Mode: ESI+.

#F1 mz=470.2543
Abundant (over 50%): 109.0647 [C7H9O+]
Less abundant (10 to 50%): 203.1068 [C13H15O2+], 126.0913 [C7H12NO+], 217.1226 [C14H17O2+], 410.2333 [C25H32NO4+ (loss of C2H4O2)], 313.1804 [C20H25O3+], 206.1177 [C12H16NO2+], 98.0599 [C5H8NO+], 154.0862 [C8H12NO2+], 255.1381 [C17H19O2+], 128.1069 [C7H14NO+], 99.0439 [C5H7O2+], 269.1541 [C18H21O2+], 208.1334 [C12H18NO2+], 161.0961 [C11H13O+]
Low abundance (up to 10%): 175.1119 [C12H15O+], 189.0911 [C12H13O2+], 173.0962 [C12H13O+], 268.1541 [C14H22NO4+], 295.1699 [C20H23O2+], 159.0804 [C11H11O+], 110.0962 [C7H12N+]
Composition C27H36NO6+; not identified further. Eluted at 482 s.

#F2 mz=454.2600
Abundant (over 50%): 128.1069 [C7H14NO+], 98.0600 [C5H8NO+], 110.0964 [C7H12N+], 109.0647 [C7H9O+], 154.0862 [C8H12NO2+], 297.1852 [C20H25O2+], 394.2377 [C25H32NO3+ (loss of C2H4O2)]
Less abundant (10 to 50%): 99.0440 [C5H7O2+], 208.1331 [C12H18NO2+], 268.1546 [C14H22NO4+], 185.0961 [C13H13O+], 173.0962 [C12H13O+], 314.2115 [C20H28NO2+], 126.0913 [C7H12NO+], 279.1745 [C20H23O+], 187.1118 [C13H15O+], 239.1433 [C17H19O+], 225.1275 [C16H17O+], 180.1383 [C11H18NO+], 69.0698 [C5H9+], 227.1431 [C16H19O+], 454.2585 [C27H36NO5+ (precursor)]
Composition C27H36NO5+; not identified further. Eluted at 497 s.

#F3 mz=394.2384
Abundant (over 50%): 208.1336 [C12H18NO2+]
Less abundant (10 to 50%): 110.0965 [C7H12N+], 394.2389 [C25H32NO3+ (precursor)], 180.1386 [C11H18NO+], 98.0601 [C5H8NO+], 185.0964 [C13H13O+], 128.1070 [C7H14NO+], 109.0648 [C7H9O+], 154.0864 [C8H12NO2+]
Low abundance (up to 10%): 190.1230 [C12H16NO+], 69.0699 [C5H9+], 225.1280 [C16H17O+], 296.2018 [C20H26NO+ (loss of C5H6O2)], 183.1172 [C14H15+], 221.1331 [C17H17+], 145.1013 [C11H13+], 82.0651 [C5H8N+], 126.0914 [C7H12NO+], 187.1123 [C13H15O+], 157.1014 [C12H13+], 173.0963 [C12H13O+], 143.0856 [C11H11+]
Ion formula probably C25H32NO3+. This ion alone may not settle the call. Eluted at 481 s.

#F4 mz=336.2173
Abundant (over 50%): 98.0600 [C5H8NO+]
Less abundant (10 to 50%): 336.2191 [C19H30NO4+ (precursor)], 121.1011 [C9H13+], 107.0856 [C8H11+], 81.0697 [C6H9+], 161.1328 [C12H17+], 119.0858 [C9H11+], 135.1169 [C10H15+], 175.1487 [C13H19+], 95.0854 [C7H11+], 133.1011 [C10H13+]
Low abundance (up to 10%): 93.0702 [C7H9+], 105.0699 [C8H9+], 145.1011 [C11H13+], 99.0443 [C5H7O2+], 147.1172 [C11H15+], 154.0860 [C8H12NO2+], 185.1333 [C14H17+], 197.0182, 159.1175 [C12H15+], 163.1120 [C11H15O+], 188.0725
Composition C19H30NO4+; not identified further. Eluted at 491 s.

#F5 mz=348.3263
Abundant (over 50%): 91.0542 [C7H7+]
Less abundant (10 to 50%): 348.3268 [C23H42NO+ (precursor)], 256.2641 [C16H34NO+ (loss of C7H8)]
Ion C23H42NO+, likely [M]+ of C23H42NO; structure open. Class: Benzene and substituted derivatives. Eluted at 488 s.
Ranked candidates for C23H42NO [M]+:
CCCCCCCCCCCCC(O)C[N+](C)(C)Cc1ccccc1 (in silico): 0.16
none of these: 0.84

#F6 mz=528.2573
Abundant (over 50%): 424.2455 [C24H35NNaO4+], 528.2549 [C27H39NNaO8+ (precursor)], 468.2347 [C25H35NNaO6+ (loss of C2H4O2)], 406.2351 [C24H33NNaO3+]
Less abundant (10 to 50%): 398.1936 [C21H29NNaO5+], 354.2032 [C20H29NNaO3+], 98.0598 [C5H8NO+], 208.1332 [C12H18NO2+]
Low abundance (up to 10%): 446.2534 [C25H36NO6+ (loss of C2H3NaO2)], 484.2649 [C26H39NNaO6+ (loss of CO2)], 99.0438 [C5H7O2+], 154.0862 [C8H12NO2+], 402.2635, 384.2545, 362.2076, 336.1929
Ion C27H39NNaO8+, likely [M+Na]+ of C27H39NO8; structure open. Eluted at 494 s.

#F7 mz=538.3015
Abundant (over 50%): 280.1912 [C16H26NO3+], 478.2803 [C26H40NO7+ (loss of C2H4O2)]
Less abundant (10 to 50%): 208.1332 [C12H18NO2+], 460.2695 [C26H38NO6+ (loss of C2H6O3)], 98.0597 [C5H8NO+], 154.0860 [C8H12NO2+], 262.1803 [C16H24NO2+], 180.1384 [C11H18NO+], 110.0961 [C7H12N+], 268.1544 [C14H22NO4+], 95.0488 [C6H7O+], 322.2007 [C18H28NO4+], 520.2907 [C28H42NO8+ (loss of H2O)], 250.1437 [C14H20NO3+]
Low abundance (up to 10%): 136.0755 [C8H10NO+], 99.0438 [C5H7O2+], 128.1067 [C7H14NO+], 93.0695 [C7H9+], 442.2586 [C26H36NO5+ (loss of C2H8O4)], 107.0853 [C8H11+], 81.0696 [C6H9+], 95.0852 [C7H11+]
Composition C28H44NO9+; not identified further. Eluted at 488 s.

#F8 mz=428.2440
Abundant (over 50%): 89.0597
Less abundant (10 to 50%): 133.0861, 98.0600 [C5H8NO+], 85.1011 [C6H13+], 154.0863 [C8H12NO2+], 428.2454 [C25H34NO5+ (precursor)], 208.1332 [C12H18NO2+], 177.1126
Low abundance (up to 10%): 117.0915 [C6H13O2+], 136.0755 [C8H10NO+], 180.1398, 150.0913 [C9H12NO+], 69.0697 [C5H9+], 110.0962 [C7H12N+], 131.1288, 120.0820, 272.1664
Composition C25H34NO5+; not identified further. This ion alone may not settle the call. Eluted at 483 s.

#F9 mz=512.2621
Abundant (over 50%): 452.2408 [C25H35NNaO5+ (loss of C2H4O2)], 512.2614 [C27H39NNaO7+ (precursor)]
Less abundant (10 to 50%): 382.1992 [C21H29NNaO4+], 98.0592 [C5H8NO+]
Low abundance (up to 10%): 434.2289 [C25H33NNaO4+ (loss of C2H6O3)], 154.0854 [C8H12NO2+], 412.2474, 430.2590 [C25H36NO5+ (loss of C2H3NaO2)], 208.1325 [C12H18NO2+], 394.1993, 89.0588
Ion C27H39NNaO7+, likely [M+Na]+ of C27H39NO7; structure open. Eluted at 490 s.
Ranked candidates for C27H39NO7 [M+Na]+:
C=C1CC2(CO2)C(O)C(C=CC(C)=CCC2OC(C)C(NC(=O)C=CC(C)OC(C)=O)CC2C)O1: 0.21
CC(=O)OC(C)C=CC(=O)NC1CCC(CC=C(C)C=CC2OC3(CC3)CC3(CO3)C2O)OC1C: 0.04
CC(=O)OC(C)C=CC(=O)NC1CC(C)C(C(O)C=C(C)C=CC2CC3(C=C(C)O2)CO3)OC1C (in silico): 0.03
CC(=O)OC(C)C=CC(=O)NC1CC(C)C(CC=C(C)C=CC2CC3(CO3)CC3(CO3)O2)OC1C (in silico): 0.03
none of these: 0.69

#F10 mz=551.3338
Abundant (over 50%): 446.2542 [C25H36NO6+], 428.2440
Less abundant (10 to 50%): 98.0601 [C5H8NO+], 384.2542 [C24H34NO3+], 154.0864 [C8H12NO2+], 208.1335 [C12H18NO2+], 268.1549 [C14H22NO4+]
Low abundance (up to 10%): 128.1071 [C7H14NO+], 99.0441 [C5H7O2+], 110.0965 [C7H12N+], 488.2646 [C27H38NO7+ (loss of C2H9NO)], 410.2339, 295.1703 [C20H23O2+], 402.2646 [C24H36NO4+], 180.1387 [C11H18NO+], 313.1805 [C20H25O3+], 150.0914, 171.1168, 145.1013, 157.1013, 330.2068, 255.1386
Ion C29H47N2O8+, likely [M+NH4]+ of C29H43NO8; structure open. Eluted at 492 s.

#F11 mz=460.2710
Abundant (over 50%): 460.2696 [C26H38NO6+ (precursor)], 98.0597 [C5H8NO+]
Less abundant (10 to 50%): 154.0860 [C8H12NO2+], 208.1330 [C12H18NO2+], 159.1166 [C12H15+], 180.1382 [C11H18NO+], 145.1009 [C11H13+], 128.1066 [C7H14NO+], 110.0961 [C7H12N+], 136.0755 [C8H10NO+], 81.0695 [C6H9+], 157.1010 [C12H13+], 105.0696 [C8H9+], 119.0853 [C9H11+]
Low abundance (up to 10%): 131.0852 [C10H11+], 81.0332 [C5H5O+], 93.0696 [C7H9+], 150.0909 [C9H12NO+], 107.0852 [C8H11+], 95.0488 [C6H7O+], 133.1010 [C10H13+], 121.1008 [C9H13+]
Composition C26H38NO6+; not identified further. May be an in-source fragment. Eluted at 504 s.

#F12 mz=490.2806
Abundant (over 50%): 430.2589 [C25H36NO5+ (loss of C2H4O2)], 98.0601 [C5H8NO+]
Less abundant (10 to 50%): 154.0863 [C8H12NO2+], 412.2487 [C25H34NO4+ (loss of C2H6O3)], 157.1013 [C12H13+], 268.1547 [C14H22NO4+], 203.1068 [C13H15O2+]
Low abundance (up to 10%): 159.1169 [C12H15+], 208.1333 [C12H18NO2+], 110.0965 [C7H12N+], 128.1071 [C7H14NO+], 185.0963 [C13H13O+], 136.0758 [C8H10NO+], 150.0915 [C9H12NO+], 297.1856 [C20H25O2+], 394.2380 [C25H32NO3+ (loss of C2H8O4)], 239.1435 [C17H19O+], 107.0856 [C8H11+], 171.1170 [C13H15+], 123.0805 [C8H11O+], 180.1386 [C11H18NO+], 119.0856 [C9H11+]
Composition C27H40NO7+; not identified further. Eluted at 483 s.

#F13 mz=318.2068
Abundant (over 50%): 98.0607 [C5H8NO+]
Less abundant (10 to 50%): 81.0703 [C6H9+], 318.2094 [C19H28NO3+ (precursor)], 145.1023, 93.0705 [C7H9+], 107.0863 [C8H11+], 121.1019 [C9H13+], 91.0548 [C7H7+], 119.0864 [C9H11+], 105.0705 [C8H9+], 133.1020 [C10H13+], 95.0861 [C7H11+], 95.0498 [C6H7O+], 99.0446 [C5H7O2+]
Low abundance (up to 10%): 154.0871 [C8H12NO2+], 79.0546 [C6H7+], 183.1761, 159.1180, 109.0655 [C7H9O+], 71.0496 [C4H7O+], 110.0963 [C7H12N+], 157.1022
Composition C19H28NO3+; not identified further. Eluted at 499 s.

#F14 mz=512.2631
Abundant (over 50%): 512.2643 [C27H39NNaO7+ (precursor)], 452.2436 [C27H34NO5+ (loss of H5NaO2)]
Less abundant (10 to 50%): 382.2019 [C23H28NO4+], 434.2329 [C27H32NO4+ (loss of H7NaO3)], 154.0866 [C8H12NO2+], 98.0600 [C5H8NO+]
Low abundance (up to 10%): 412.2508, 208.1340 [C12H18NO2+], 109.0648 [C7H9O+], 89.0599, 394.2405, 180.1389 [C11H18NO+], 99.0440 [C5H7O2+], 185.0975, 133.0865, 194.1182, 150.0920, 136.0763, 95.0490, 145.1010, 126.0914
Ion C27H39NNaO7+, likely [M+Na]+ of C27H39NO7; structure open. Eluted at 497 s.
Ranked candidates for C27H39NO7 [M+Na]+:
C=C1CC2(CO2)C(O)C(C=CC(C)=CCC2OC(C)C(NC(=O)C=CC(C)OC(C)=O)CC2C)O1: 0.21
CC(=O)OC(C)C=CC(=O)NC1CCC(CC=C(C)C=CC2OC3(CC3)CC3(CO3)C2O)OC1C: 0.04
CC(=O)OC(C)C=CC(=O)NC1CC(C)C(C(O)C=C(C)C=CC2CC3(C=C(C)O2)CO3)OC1C (in silico): 0.03
CC(=O)OC(C)C=CC(=O)NC1CC(C)C(CC=C(C)C=CC2CC3(CO3)CC3(CO3)O2)OC1C (in silico): 0.03
none of these: 0.69

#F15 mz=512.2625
Abundant (over 50%): 512.2612 [C27H39NNaO7+ (precursor)], 452.2409 [C25H35NNaO5+ (loss of C2H4O2)]
Less abundant (10 to 50%): 382.1997, 434.2307, 154.0863 [C8H12NO2+]
Low abundance (up to 10%): 98.0601 [C5H8NO+], 412.2489 [C25H34NO4+], 208.1335 [C12H18NO2+], 274.1422 [C14H21NNaO3+], 109.0648 [C7H9O+], 394.2383 [C25H32NO3+], 180.1384, 194.1176, 185.0963
Ion C27H39NNaO7+, likely [M+Na]+ of C27H39NO7; structure open. Eluted at 481 s.
Ranked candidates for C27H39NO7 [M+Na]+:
C=C1CC2(CO2)C(O)C(C=CC(C)=CCC2OC(C)C(NC(=O)C=CC(C)OC(C)=O)CC2C)O1: 0.21
CC(=O)OC(C)C=CC(=O)NC1CCC(CC=C(C)C=CC2OC3(CC3)CC3(CO3)C2O)OC1C: 0.04
CC(=O)OC(C)C=CC(=O)NC1CC(C)C(C(O)C=C(C)C=CC2CC3(C=C(C)O2)CO3)OC1C (in silico): 0.03
CC(=O)OC(C)C=CC(=O)NC1CC(C)C(CC=C(C)C=CC2CC3(CO3)CC3(CO3)O2)OC1C (in silico): 0.03
none of these: 0.69

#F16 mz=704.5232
Abundant (over 50%): 563.5149 [C33H72O4P+]
Less abundant (10 to 50%): 95.0869, 81.0710
Low abundance (up to 10%): 109.1029, 83.0868, 294.2851, 97.1027, 135.1190, 121.1030, 563.4068, 123.1189
Composition C38H75NO8P+; not identified further. Class: Glycerophospholipids. Eluted at 482 s.

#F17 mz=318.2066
Abundant (over 50%): 98.0600 [C5H8NO+]
Less abundant (10 to 50%): 145.1013 [C11H13+], 81.0698 [C6H9+], 318.2078 [C19H28NO3+ (precursor)], 107.0855 [C8H11+], 93.0698 [C7H9+], 159.1171 [C12H15+], 121.1012 [C9H13+], 119.0856 [C9H11+], 105.0699 [C8H9+], 95.0854 [C7H11+], 154.0864 [C8H12NO2+], 133.1014 [C10H13+]
Low abundance (up to 10%): 99.0440 [C5H7O2+], 109.0648 [C7H9O+], 81.0334 [C5H5O+], 79.0541 [C6H7+], 220.1705 [C14H22NO+ (loss of C5H6O2)], 149.0963 [C10H13O+], 95.0491 [C6H7O+], 185.1329 [C14H17+], 131.0857 [C10H11+]
Composition C19H28NO3+; not identified further. Eluted at 504 s.

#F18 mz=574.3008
Abundant (over 50%): 574.2985 [C29H45NNaO9+ (precursor)], 514.2771 [C27H41NNaO7+ (loss of C2H4O2)]
Less abundant (10 to 50%): 444.2367, 338.2087 [C20H29NNaO2+], 398.2307, 542.2723 [C28H41NNaO8+ (loss of CH4O)], 482.2516, 412.2504, 412.2073, 408.2507 [C24H35NNaO3+]
Low abundance (up to 10%): 98.0598 [C5H8NO+], 438.2605 [C25H37NNaO4+], 208.1329 [C12H18NO2+], 199.0575 [C7H12NaO5+], 470.2886, 316.2267 [C20H30NO2+], 420.2486, 154.0859 [C8H12NO2+], 318.1665 [C16H25NNaO4+], 492.2954 [C27H42NO7+ (loss of C2H3NaO2)], 342.2048, 430.2171
Ion C29H45NNaO9+, likely [M+Na]+ of C29H45NO9; structure open. Eluted at 493 s.

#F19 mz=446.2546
Abundant (over 50%): 98.0601 [C5H8NO+], 446.2561 [C25H36NO6+ (precursor)]
Less abundant (10 to 50%): 208.1340 [C12H18NO2+], 154.0865 [C8H12NO2+], 99.0439 [C5H7O2+]
Low abundance (up to 10%): 133.1017 [C10H13+], 93.0697 [C7H9+], 201.0917 [C13H13O2+], 121.0649 [C8H9O+], 147.1172 [C11H15+], 119.0857 [C9H11+], 110.0964 [C7H12N+], 384.2567, 105.0701 [C8H9+], 173.1335, 145.1015 [C11H13+], 330.2073 [C20H28NO3+], 95.0857 [C7H11+], 150.0915 [C9H12NO+], 81.0334 [C5H5O+], 71.0492 [C4H7O+], 81.0699 [C6H9+]
Composition C25H36NO6+; not identified further. May be an in-source fragment. Eluted at 484 s.

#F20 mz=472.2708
Abundant (over 50%): 412.2489 [C25H34NO4+ (loss of C2H4O2)], 98.0601 [C5H8NO+], 154.0864 [C8H12NO2+], 109.0648 [C7H9O+]
Less abundant (10 to 50%): 128.1070 [C7H14NO+], 110.0965 [C7H12N+], 203.1069 [C13H15O2+], 137.0599 [C8H9O2+], 136.0758 [C8H10NO+], 180.1387 [C11H18NO+], 99.0441 [C5H7O2+], 135.0805 [C9H11O+], 175.1121 [C12H15O+], 150.0915 [C9H12NO+], 208.1334 [C12H18NO2+], 157.1014 [C12H13+], 297.1857 [C20H25O2+], 81.0335 [C5H5O+], 159.1171 [C12H15+], 185.0964 [C13H13O+], 89.0597
Low abundance (up to 10%): 145.1014 [C11H13+]
Composition C27H38NO6+; not identified further. Eluted at 489 s.

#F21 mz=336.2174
Abundant (over 50%): 98.0601 [C5H8NO+]
Less abundant (10 to 50%): 336.2173 [C19H30NO4+ (precursor)], 107.0856 [C8H11+], 81.0699 [C6H9+], 121.1013 [C9H13+], 119.0856 [C9H11+], 161.1327 [C12H17+], 154.0864 [C8H12NO2+], 175.1485 [C13H19+], 145.1014 [C11H13+], 135.1170 [C10H15+], 133.1014 [C10H13+], 95.0856 [C7H11+]
Low abundance (up to 10%): 125.0962 [C8H13O+], 109.0649 [C7H9O+], 105.0699 [C8H9+], 93.0700 [C7H9+], 203.1434 [C14H19O+], 127.0755 [C7H11O2+], 163.1120 [C11H15O+], 185.1328 [C14H17+], 85.0649 [C5H9O+]
Composition C19H30NO4+; not identified further. Eluted at 484 s.

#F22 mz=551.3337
Abundant (over 50%): 446.2540 [C25H36NO6+]
Less abundant (10 to 50%): 98.0597 [C5H8NO+], 154.0860 [C8H12NO2+], 208.1332 [C12H18NO2+], 268.1543 [C14H22NO4+], 428.2438, 384.2541 [C24H34NO3+]
Low abundance (up to 10%): 402.2639 [C24H36NO4+], 128.1067 [C7H14NO+], 99.0437 [C5H7O2+], 410.2322, 110.0962, 330.2066, 295.1698, 304.1904
Ion C29H47N2O8+, likely [M+NH4]+ of C29H43NO8; structure open. Eluted at 484 s.

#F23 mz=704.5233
Abundant (over 50%): 563.5148 [C33H72O4P+]
Less abundant (10 to 50%): 95.0869, 81.0710
Low abundance (up to 10%): 109.1028, 83.0867, 97.1026, 135.1190, 294.2851, 121.1031, 563.4064
Composition C38H75NO8P+; not identified further. Class: Glycerophospholipids. Eluted at 498 s.

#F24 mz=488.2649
Abundant (over 50%): 128.1071 [C7H14NO+], 154.0864 [C8H12NO2+], 98.0600 [C5H8NO+], 428.2450 [C25H34NO5+ (loss of C2H4O2)], 110.0965 [C7H12N+]
Less abundant (10 to 50%): 99.0441 [C5H7O2+], 208.1338 [C12H18NO2+], 268.1559, 95.0491 [C6H7O+], 488.2657 [C27H38NO7+ (precursor)], 410.2356, 145.1015 [C11H13+], 180.1386 [C11H18NO+], 109.0647 [C7H9O+], 209.1336, 384.2557, 136.0758 [C8H10NO+], 157.1014 [C12H13+], 69.0699 [C5H9+], 81.0334 [C5H5O+], 255.1384 [C17H19O2+], 304.1914 [C18H26NO3+]
Composition C27H38NO7+; not identified further. Eluted at 483 s.
Ranked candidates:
CC(=O)OC(C)C=CC(=O)NC1CC(C)C(CC=C(C)C=CC2OC(C)(O)C(O)C3(CO3)C2O)OC1C as [M+H-2H2O]+: 0.06
CC(=O)OC(C)C=CC(=O)NC1CC(C)C(CC=C(C)C=CC2OC(C)(O)CC3(CO3)C2=O)OC1C as [M+H-H2O]+ (in silico): 0.05
none of these: 0.89

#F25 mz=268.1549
Abundant (over 50%): 110.0965 [C7H12N+], 99.0441 [C5H7O2+], 128.1071 [C7H14NO+], 136.0620
Less abundant (10 to 50%): 69.0698 [C5H9+], 55.0542 [C4H7+], 82.0651 [C5H8N+], 71.0490 [C4H7O+]
Low abundance (up to 10%): 93.0698 [C7H9+], 208.1344, 83.0855 [C6H11+], 98.0600 [C5H8NO+], 108.0807 [C7H10N+], 67.0542
Composition C14H22NO4+; not identified further. May be an in-source fragment. Eluted at 482 s.

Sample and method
Source: Burkholderia
MS platform: Orbitrap ID-X
Preparation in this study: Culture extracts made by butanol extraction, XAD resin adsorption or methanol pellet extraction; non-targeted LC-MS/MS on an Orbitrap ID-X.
Medium: M9
Method: Orbitrap ID-X LC-MS/MS
Extract: butanol
Study: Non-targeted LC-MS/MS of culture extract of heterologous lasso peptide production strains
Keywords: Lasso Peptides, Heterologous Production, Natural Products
